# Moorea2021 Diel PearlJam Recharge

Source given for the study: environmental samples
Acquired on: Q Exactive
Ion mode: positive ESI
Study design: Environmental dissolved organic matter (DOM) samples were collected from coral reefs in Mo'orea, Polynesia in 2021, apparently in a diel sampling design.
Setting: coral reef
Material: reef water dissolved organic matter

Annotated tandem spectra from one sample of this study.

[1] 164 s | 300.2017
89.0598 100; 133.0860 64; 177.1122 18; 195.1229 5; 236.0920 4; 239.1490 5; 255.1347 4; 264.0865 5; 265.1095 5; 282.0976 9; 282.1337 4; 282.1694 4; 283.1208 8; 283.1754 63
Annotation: Hexaethylene glycol, OCCOCCOCCOCCOCCOCCO; C12H26O7, [M+NH4]+. No standard was run.
Chance of each structure for C12H26O7 [M+NH4]+: Hexaethylene glycol, OCCOCCOCCOCCOCCOCCO: 93%; other: 7%

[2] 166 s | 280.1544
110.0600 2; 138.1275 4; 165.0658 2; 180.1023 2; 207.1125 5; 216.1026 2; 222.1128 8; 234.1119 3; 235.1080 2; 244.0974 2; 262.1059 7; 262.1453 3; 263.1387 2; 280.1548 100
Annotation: The ion is C15H22NO4+.

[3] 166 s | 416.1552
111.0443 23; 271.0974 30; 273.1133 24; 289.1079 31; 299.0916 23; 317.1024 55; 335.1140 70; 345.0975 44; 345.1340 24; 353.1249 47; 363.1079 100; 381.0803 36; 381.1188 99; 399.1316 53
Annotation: Likely formula C18H22O10 ([M+NH4]+, ion C18H26NO10+).

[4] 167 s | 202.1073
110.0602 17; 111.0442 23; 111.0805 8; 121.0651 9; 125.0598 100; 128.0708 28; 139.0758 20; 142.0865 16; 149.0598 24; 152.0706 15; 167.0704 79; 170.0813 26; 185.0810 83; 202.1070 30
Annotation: The ion is C9H16NO4+.

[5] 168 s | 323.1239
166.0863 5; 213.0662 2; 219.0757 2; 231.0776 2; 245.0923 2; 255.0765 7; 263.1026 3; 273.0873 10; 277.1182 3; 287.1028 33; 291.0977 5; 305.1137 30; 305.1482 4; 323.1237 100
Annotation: Likely formula C15H18N2O6 ([M+H]+, ion C15H19N2O6+).

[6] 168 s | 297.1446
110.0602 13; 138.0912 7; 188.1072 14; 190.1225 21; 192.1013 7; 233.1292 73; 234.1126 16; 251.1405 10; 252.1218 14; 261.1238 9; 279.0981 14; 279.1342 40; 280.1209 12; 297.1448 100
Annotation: Assigned ions: 279.1342 C14H19N2O4+, 234.1126 C13H16NO3+, 233.1292 C13H17N2O2+, 190.1225 C12H16NO+. The ion is C14H21N2O5+.

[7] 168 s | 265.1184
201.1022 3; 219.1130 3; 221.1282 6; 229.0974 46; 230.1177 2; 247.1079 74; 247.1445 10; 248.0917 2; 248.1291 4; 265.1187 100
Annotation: Likely formula C13H16N2O4 ([M+H]+, ion C13H17N2O4+).

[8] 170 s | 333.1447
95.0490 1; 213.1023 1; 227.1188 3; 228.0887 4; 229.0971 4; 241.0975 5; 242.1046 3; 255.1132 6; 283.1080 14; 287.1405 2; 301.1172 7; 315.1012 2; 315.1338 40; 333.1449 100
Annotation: Likely formula C17H20N2O5 ([M+H]+, ion C17H21N2O5+).

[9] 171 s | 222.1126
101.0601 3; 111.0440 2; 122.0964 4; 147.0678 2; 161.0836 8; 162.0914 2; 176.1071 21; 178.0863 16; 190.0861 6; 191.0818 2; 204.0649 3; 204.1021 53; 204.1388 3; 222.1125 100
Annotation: Fragments: 204.1021 C12H14NO2+, 190.0861 C11H12NO2+, 178.0863 C10H12NO2+, 176.1071 C11H14NO+. Likely formula C12H15NO3 ([M+H]+, ion C12H16NO3+).

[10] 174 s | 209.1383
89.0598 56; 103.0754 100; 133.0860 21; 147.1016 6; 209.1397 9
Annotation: Fragment formulas: 133.0860 C6H13O3+, 103.0754 C5H11O2+, 89.0598 C4H9O2+. The ion is C9H21O5+.

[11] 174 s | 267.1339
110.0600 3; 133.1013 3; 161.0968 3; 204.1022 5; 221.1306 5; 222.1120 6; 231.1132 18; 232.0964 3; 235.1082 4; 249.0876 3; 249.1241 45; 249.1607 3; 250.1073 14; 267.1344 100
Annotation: The ion is C13H19N2O4+.

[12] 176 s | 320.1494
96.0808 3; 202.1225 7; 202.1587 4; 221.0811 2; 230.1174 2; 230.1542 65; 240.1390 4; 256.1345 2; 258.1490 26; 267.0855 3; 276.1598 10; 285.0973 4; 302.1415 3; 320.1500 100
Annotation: Main product ions: 258.1490 C16H20NO2+, 230.1542 C15H20NO+. Likely formula C17H21NO5 ([M+H]+, ion C17H22NO5+).
